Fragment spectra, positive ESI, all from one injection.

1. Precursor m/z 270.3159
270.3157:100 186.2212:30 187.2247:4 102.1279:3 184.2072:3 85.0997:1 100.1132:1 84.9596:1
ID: Ion formula C18H40N+; adduct and structure open. Likely class: Organonitrogen compounds. (p = 1.00). RT 5.4 min.

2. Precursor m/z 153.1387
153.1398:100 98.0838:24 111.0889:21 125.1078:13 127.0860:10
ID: Ion formula C9H17N2+; adduct and structure open. (p = 1.00). RT 6.4 min.

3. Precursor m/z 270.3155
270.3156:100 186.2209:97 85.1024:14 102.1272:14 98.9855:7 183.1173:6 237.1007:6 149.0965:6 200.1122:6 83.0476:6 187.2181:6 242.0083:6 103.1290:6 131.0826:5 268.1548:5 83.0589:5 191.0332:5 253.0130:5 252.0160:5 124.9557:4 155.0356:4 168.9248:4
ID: Ion formula C18H40N+; adduct and structure open. Likely class: Organonitrogen compounds. (p = 0.99). RT 5.2 min.

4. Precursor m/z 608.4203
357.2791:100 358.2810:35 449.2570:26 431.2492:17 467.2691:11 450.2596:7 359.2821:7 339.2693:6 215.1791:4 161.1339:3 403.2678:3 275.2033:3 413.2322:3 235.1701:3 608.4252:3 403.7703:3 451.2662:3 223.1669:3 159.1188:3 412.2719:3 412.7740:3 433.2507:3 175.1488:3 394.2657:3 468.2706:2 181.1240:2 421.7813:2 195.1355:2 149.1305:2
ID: Not annotated. RT 5.9 min.

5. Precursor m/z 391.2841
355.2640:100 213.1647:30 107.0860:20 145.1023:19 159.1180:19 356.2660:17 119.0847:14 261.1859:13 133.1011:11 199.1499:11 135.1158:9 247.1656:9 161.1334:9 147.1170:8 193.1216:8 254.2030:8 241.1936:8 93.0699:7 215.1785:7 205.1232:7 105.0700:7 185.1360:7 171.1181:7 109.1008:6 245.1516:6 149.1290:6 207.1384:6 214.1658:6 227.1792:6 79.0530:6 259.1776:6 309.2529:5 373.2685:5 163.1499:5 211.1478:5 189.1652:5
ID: cholic acid, C24H40O5, [M+H-H2O]+, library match (level 2). SMILES C1C(O)C2C(CC(O)C3(C)C(C(C)CCC(=O)O)CCC23)C2(C)CCC(O)CC12 Ambiguous: Cygnocholic acid (CC(CCC(=O)O)C1CC(O)C2C3C(O)CC4CC(O)CCC4(C)C3CCC12C) fits too. Class: Steroids and steroid derivatives. RT 4.8 min.

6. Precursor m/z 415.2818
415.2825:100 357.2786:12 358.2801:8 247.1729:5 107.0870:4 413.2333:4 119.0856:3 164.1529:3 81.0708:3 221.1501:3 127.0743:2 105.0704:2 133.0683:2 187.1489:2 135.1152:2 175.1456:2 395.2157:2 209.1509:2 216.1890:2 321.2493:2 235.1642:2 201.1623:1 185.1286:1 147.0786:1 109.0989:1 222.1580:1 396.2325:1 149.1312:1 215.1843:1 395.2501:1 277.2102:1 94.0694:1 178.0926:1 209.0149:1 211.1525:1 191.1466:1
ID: Ion formula C24H40NaO4+; adduct and structure open. Likely class: Steroids and steroid derivatives. (p = 0.99). RT 5.9 min.
Chance of each structure for C24H40O4 [M+Na]+: Deoxycholic acid, CC(CCC(=O)O)C1CCC2C3CCC4CC(O)CCC4(C)C3CC(O)C12C (10%); ChenoDeoxyCholic acid, CC(CCC(=O)O)C1CCC2C3C(O)CC4CC(O)CCC4(C)C3CCC12C (5%); 1beta,3alpha-Dihydroxy-5beta-cholan-24-oic Acid, CC(CCC(=O)O)C1CCC2C3CCC4CC(O)CC(O)C4(C)C3CCC12C (5%); Hyodeoxycholic acid, CC(CCC(=O)O)C1CCC2C3CC(O)C4CC(O)CCC4(C)C3CCC12C (4%); not listed (76%)

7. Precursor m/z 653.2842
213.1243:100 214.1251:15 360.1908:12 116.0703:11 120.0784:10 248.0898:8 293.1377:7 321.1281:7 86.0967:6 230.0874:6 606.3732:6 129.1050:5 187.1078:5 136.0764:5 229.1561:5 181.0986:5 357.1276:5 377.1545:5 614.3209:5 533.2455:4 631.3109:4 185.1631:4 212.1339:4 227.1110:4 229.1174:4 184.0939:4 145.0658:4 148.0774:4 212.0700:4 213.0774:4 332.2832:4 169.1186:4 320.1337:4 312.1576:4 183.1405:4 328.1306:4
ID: Formula only (level 4): C36H39F3N2O6, [M+H]+. RT 3.1 min.

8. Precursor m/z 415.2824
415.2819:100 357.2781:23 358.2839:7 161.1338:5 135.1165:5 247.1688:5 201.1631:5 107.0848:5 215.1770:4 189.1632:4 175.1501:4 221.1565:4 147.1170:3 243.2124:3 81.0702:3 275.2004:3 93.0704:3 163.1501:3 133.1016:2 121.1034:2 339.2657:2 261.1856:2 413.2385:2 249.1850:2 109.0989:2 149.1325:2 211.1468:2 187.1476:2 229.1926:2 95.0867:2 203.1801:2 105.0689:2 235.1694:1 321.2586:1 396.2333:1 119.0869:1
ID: Ion formula C24H40NaO4+; adduct and structure open. Likely class: Steroids and steroid derivatives. (p = 1.00). RT 5.9 min.

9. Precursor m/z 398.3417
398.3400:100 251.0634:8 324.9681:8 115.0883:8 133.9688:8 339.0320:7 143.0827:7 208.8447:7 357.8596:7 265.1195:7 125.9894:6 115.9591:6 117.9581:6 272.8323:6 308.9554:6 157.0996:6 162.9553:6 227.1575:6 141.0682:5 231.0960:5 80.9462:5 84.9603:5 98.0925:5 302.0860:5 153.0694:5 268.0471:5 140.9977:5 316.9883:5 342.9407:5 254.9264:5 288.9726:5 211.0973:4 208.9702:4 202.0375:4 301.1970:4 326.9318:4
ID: Unassigned. RT 4.0 min.

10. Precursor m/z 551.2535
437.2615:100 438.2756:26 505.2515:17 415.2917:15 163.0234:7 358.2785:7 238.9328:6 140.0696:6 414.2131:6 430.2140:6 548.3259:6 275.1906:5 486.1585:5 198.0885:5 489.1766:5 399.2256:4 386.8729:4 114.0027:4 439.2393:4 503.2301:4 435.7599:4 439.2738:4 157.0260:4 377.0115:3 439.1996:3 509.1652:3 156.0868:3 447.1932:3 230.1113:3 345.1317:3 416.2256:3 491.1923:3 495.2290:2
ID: No confident match or formula. RT 6.0 min.

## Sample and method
Organism or sample type: Bacteroides caccae
Instrument: maXis
Material: bacterial culture
Strain: Bacteroides caccae CL03T12C61
Method: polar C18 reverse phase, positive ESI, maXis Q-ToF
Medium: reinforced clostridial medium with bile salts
Extract: methanol
Time: 72 h anaerobic incubation
Project: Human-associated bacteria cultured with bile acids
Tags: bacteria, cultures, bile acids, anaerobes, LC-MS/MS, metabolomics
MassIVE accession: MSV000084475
